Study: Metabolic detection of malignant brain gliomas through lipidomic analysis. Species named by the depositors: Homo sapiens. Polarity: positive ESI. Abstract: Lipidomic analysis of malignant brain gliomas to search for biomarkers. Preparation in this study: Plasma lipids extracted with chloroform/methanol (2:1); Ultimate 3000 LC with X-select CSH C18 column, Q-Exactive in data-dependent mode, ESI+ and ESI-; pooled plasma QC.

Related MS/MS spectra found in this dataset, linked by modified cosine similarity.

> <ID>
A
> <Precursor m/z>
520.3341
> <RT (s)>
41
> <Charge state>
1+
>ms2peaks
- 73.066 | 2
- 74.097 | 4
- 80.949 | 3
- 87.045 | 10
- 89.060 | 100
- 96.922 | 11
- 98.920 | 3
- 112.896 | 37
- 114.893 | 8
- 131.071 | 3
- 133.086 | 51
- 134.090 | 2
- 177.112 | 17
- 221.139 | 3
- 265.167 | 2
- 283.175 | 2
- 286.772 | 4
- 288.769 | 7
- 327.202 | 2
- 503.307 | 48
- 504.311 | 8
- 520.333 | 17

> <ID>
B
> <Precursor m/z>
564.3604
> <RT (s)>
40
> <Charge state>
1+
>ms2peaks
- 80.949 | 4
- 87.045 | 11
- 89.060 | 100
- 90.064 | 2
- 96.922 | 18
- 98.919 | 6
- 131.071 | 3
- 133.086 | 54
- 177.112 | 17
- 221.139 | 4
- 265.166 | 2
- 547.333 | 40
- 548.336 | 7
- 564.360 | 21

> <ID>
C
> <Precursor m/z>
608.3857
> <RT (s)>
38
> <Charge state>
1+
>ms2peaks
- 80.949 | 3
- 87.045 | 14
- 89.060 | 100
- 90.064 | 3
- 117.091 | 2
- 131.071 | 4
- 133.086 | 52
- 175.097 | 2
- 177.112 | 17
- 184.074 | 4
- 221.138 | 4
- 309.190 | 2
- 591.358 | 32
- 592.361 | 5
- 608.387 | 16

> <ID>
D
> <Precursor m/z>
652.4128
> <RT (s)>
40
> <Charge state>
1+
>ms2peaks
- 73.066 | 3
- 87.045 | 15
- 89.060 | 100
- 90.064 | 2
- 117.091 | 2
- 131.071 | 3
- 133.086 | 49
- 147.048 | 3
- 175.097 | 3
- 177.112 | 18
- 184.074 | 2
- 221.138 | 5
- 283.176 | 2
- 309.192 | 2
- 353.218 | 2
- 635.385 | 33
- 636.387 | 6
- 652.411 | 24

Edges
C to D: +44.027, +C2H4O
B to D: +88.052, +C4H8O2
A to D: +132.079, +C6H12O3

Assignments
D: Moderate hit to HO-PEG14-OH, C(COCCOCCOCCOCCOCCOCCOCCOCCOCCOCCO)OCCOCCOCCO; C28H58O15 as [M+NH4]+. The formula is firmer than the structure.
C: C26H54O14, [M+NH4]+: HO-PEG13-OH or an isomer (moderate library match). OCCOCCOCCOCCOCCOCCOCCOCCOCCOCCOCCOCCOCCO
B: [M+NH4]+, C24H50O13, OCCOCCOCCOCCOCCOCCOCCOCCOCCOCCOCCOCCO, dodecaethylene glycol [level 2]
A: Tentative: undecaethylene glycol (C22H46O12, [M+NH4]+), OCCOCCOCCOCCOCCOCCOCCOCCOCCOCCOCCO, or a close isomer.
